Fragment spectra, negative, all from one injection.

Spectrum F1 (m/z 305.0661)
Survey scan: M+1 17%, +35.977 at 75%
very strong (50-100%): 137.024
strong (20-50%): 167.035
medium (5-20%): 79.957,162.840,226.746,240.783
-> The ion is C15H13O7-. Confidence 0.95. It comes off at 170 s. CE 30.
Fragment ions: 167.035: C8H7O4- (C7H6O3 lost) | 137.024: C7H5O3- (C8H8O4 lost)

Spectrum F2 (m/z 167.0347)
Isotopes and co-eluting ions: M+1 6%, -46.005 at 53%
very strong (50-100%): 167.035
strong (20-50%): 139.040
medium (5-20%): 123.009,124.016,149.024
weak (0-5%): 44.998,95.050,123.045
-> The ion is C8H7O4-. Confidence 0.98. It comes off at 171 s. CE 30.
Fragment ions: 167.035: precursor | 149.024: C8H5O3- (H2O lost) | 139.040: C7H7O3- (CO lost) | 124.016: C6H4O3-• | 123.045: C7H7O2- (CO2 lost) | 95.050: C6H7O- (C2O3 lost) | 44.998: CHO2- (C7H6O2 lost)

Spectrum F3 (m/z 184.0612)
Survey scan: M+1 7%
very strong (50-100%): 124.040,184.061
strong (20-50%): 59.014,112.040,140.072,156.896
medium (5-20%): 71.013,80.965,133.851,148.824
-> The ion is C8H10NO4-. Confidence 1.00. It comes off at 171 s. CE 30.
Fragment ions: 184.061: precursor | 140.072: C7H10NO2- (CO2 lost) | 124.040: C6H6NO2- (C2H4O2 lost) | 112.040: C5H6NO2- (C3H4O2 lost) | 71.013: C3H3O2- (C5H7NO2 lost) | 59.014: C2H3O2- (C6H7NO2 lost)

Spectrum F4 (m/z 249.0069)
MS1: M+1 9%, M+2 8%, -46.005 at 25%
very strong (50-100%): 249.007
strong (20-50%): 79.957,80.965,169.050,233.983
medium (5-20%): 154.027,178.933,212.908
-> The ion is C8H9O7S-. Likely class: Organic sulfuric acids and derivatives. Confidence 1.00. It comes off at 174 s. CE 30.
Fragment ions: 249.007: precursor | 233.983: C7H6O7S-• | 169.050: C8H9O4- (SO3 lost) | 154.027: C7H6O4-• | 80.965: HO3S- (C8H8O4 lost)

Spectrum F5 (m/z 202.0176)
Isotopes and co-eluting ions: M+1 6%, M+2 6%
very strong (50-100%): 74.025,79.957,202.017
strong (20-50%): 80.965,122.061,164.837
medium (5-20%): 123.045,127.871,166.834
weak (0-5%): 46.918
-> Ion C7H8NO4S-, likely [M-H]- of C7H9NO4S; structure open. Confidence 0.93. It comes off at 176 s. CE 30.
Fragment ions: 202.017: precursor | 123.045: C7H7O2- (HNO2S lost) | 122.061: C7H8NO- (SO3 lost) | 80.965: HO3S- (C7H7NO lost) | 74.025: C2H4NO2- (C5H4O2S lost)
Possible structures for C7H9NO4S [M-H]- (probability): NCc1cccc(OS(=O)(=O)O)c1 (in silico), p=0.07 | 2-amino-p-cresol sulfate, Cc1ccc(OS(=O)(=O)O)cc1N, p=0.04 | none of these, p=0.89

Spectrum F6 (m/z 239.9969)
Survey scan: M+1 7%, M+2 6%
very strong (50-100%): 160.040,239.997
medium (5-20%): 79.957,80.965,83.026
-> Ion C9H6NO5S-, likely [M-H]- of C9H7NO5S; structure open. Confidence 1.00. It comes off at 176 s. CE 30.
Fragment ions: 239.997: precursor | 160.040: C9H6NO2- (SO3 lost) | 80.965: HO3S- (C9H5NO2 lost)
Possible structures for C9H7NO5S [M-H]- (probability): (8-hydroxyquinolin-5-yl) hydrogen sulfate, O=S(=O)(O)Oc1ccc(O)c2ncccc12, p=0.15 | 2,8-Quinolinediol 2-sulfate, O=S(=O)(O)Oc1ccc2cccc(O)c2n1, p=0.05 | none of these, p=0.80

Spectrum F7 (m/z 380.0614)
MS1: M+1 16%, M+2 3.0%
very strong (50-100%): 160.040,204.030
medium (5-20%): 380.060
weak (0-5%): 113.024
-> Ion C16H14NO10-, likely [M-H]- of C16H15NO10; structure open. Likely class: Organooxygen compounds. Confidence 0.99. It comes off at 176 s. CE 30.
Fragment ions: 380.060: precursor | 204.030: C10H6NO4- (C6H8O6 lost) | 160.040: C9H6NO2-

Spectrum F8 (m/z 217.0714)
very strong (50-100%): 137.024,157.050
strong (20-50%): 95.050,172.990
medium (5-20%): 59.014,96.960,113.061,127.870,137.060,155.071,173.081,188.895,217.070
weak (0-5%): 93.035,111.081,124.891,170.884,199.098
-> The ion is C9H13O6-. Confidence 0.98. It comes off at 179 s. CE 30.
Fragment ions: 217.070: precursor | 173.081: C8H13O4- (CO2 lost) | 157.050: C7H9O4- (C2H4O2 lost) | 155.071: C8H11O3- (CH2O3 lost) | 137.060: C8H9O2- (CH4O4 lost) | 137.024: C7H5O3- (C2H8O3 lost) | 113.061: C6H9O2- (C3H4O4 lost) | 111.081: C7H11O- (C2H2O5 lost) | 95.050: C6H7O- (C3H6O5 lost) | 93.035: C6H5O- (C3H8O5 lost) | 59.014: C2H3O2- (C7H10O4 lost)

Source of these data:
Source: Mus musculus
Acquired on: Thermo Orbitrap Exploris 120
Preparation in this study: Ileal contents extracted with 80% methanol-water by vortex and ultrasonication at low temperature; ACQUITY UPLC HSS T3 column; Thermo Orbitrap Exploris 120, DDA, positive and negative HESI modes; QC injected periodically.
Treatment: saline control (gavage)
Time: 8 weeks
Extract: 80% methanol-water
Dose: 0 mg/kg
Material: ileal contents
Strain: C57BL/6J
Data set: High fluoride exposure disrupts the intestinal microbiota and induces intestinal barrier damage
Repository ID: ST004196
